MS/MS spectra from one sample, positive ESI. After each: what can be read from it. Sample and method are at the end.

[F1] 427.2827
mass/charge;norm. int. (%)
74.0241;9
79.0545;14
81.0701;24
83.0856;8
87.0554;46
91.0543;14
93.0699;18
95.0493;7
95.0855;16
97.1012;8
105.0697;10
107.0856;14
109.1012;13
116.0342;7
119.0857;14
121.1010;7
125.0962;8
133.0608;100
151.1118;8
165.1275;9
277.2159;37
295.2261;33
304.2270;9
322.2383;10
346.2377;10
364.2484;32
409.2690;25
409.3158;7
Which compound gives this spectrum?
Likely formula C22H38N2O6 ([M+H]+, ion C22H39N2O6+). Likely class: Carboxylic acids and derivatives. (p = 0.97). RT = 9.7 min.
Peak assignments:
  74.0241 C2H4NO2+
  79.0545 C6H7+
  81.0701 C6H9+
  83.0856 C6H11+
  87.0554 C3H7N2O+
  91.0543 C7H7+
  93.0699 C7H9+
  95.0493 C6H7O+
  95.0855 C7H11+
  97.1012 C7H13+
  105.0697 C8H9+
  107.0856 C8H11+
  109.1012 C8H13+
  116.0342 C4H6NO3+
  119.0857 C9H11+
  121.1010 C9H13+
  125.0962 C8H13O+
  133.0608 C4H9N2O3+
  151.1118 C10H15O+
  165.1275 C11H17O+
  277.2159 C18H29O2+ loss of C4H10N2O4
  295.2261 C18H31O3+ loss of C4H8N2O3
  304.2270 C19H30NO2+ loss of C3H9NO4
  322.2383 C19H32NO3+ loss of C3H7NO3
  346.2377 C21H32NO3+ loss of CH7NO3
  364.2484 C21H34NO4+ loss of CH5NO2
  409.2690 C22H37N2O5+ loss of H2O

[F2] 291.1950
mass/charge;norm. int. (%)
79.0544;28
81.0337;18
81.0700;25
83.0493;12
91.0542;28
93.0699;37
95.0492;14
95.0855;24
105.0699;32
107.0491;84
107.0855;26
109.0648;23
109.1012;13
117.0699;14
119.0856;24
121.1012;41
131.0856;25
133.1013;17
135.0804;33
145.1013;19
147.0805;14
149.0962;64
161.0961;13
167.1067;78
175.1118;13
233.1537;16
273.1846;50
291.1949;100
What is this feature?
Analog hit: FA 18:4+1O | CCC=CCC1C(=O)C=CC1CCCCCCCC(=O)O | [M+H-H2O]+ | delta +15.9949 | +O. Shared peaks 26, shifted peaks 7. Ion formula C18H27O3+. The scaffold is a hypothesis. RT = 9.8 min.
Peak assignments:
  79.0544 C6H7+
  81.0700 C6H9+
  91.0542 C7H7+
  93.0699 C7H9+ loss of C11H18O3
  95.0492 C6H7O+ loss of C12H20O2
  95.0855 C7H11+ loss of C11H16O3
  105.0699 C8H9+ loss of C10H18O3
  107.0491 C7H7O+ loss of C11H20O2
  107.0855 C8H11+ loss of C10H16O3
  109.0648 C7H9O+ loss of C11H18O2
  109.1012 C8H13+ loss of C10H14O3
  117.0699 C9H9+ loss of C9H18O3
  119.0856 C9H11+ loss of C9H16O3
  121.1012 C9H13+ loss of C9H14O3
  131.0856 C10H11+ loss of C8H16O3
  133.1013 C10H13+ loss of C8H14O3
  135.0804 C9H11O+ loss of C9H16O2
  145.1013 C11H13+ loss of C7H14O3
  147.0805 C10H11O+ loss of C8H16O2
  149.0962 C10H13O+ loss of C8H14O2
  161.0961 C11H13O+ loss of C7H14O2
  167.1067 C10H15O2+ loss of C8H12O
  175.1118 C12H15O+ loss of C6H12O2
  273.1846 C18H25O2+ loss of H2O
  291.1949 C18H27O3+ precursor

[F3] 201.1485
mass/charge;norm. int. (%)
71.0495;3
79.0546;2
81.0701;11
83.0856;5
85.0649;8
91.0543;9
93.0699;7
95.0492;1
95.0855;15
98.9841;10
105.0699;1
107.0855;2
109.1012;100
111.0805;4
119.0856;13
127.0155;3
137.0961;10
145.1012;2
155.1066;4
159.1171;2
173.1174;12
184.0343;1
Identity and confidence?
Likely formula C11H20O3 ([M+H]+, ion C11H21O3+). Likely class: Fatty Acyls. (p = 0.99). RT = 9.8 min.
Peak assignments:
  81.0701 C6H9+ loss of C5H12O3
  83.0856 C6H11+ loss of C5H10O3
  85.0649 C5H9O+ loss of C6H12O2
  91.0543 C7H7+ loss of C4H14O3
  93.0699 C7H9+ loss of C4H12O3
  95.0855 C7H11+ loss of C4H10O3
  109.1012 C8H13+ loss of C3H8O3
  111.0805 C7H11O+ loss of C4H10O2
  119.0856 C9H11+ loss of C2H10O3
  137.0961 C9H13O+ loss of C2H8O2
  155.1066 C9H15O2+ loss of C2H6O
  173.1174 C9H17O3+ loss of C2H4
Candidates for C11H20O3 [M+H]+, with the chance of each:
  0.14 Ethyl 9-oxononanoate, CCOC(=O)CCCCCCCC=O
  0.86 something else

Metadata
Organism: Solanum lycopersicum
Instrument: Q Exactive
Extract: methanol-water (1:1)
Time: 24h
Material: Seedling
Method: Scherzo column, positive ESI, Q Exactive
Title: Tomato Endophyte Positive Mode
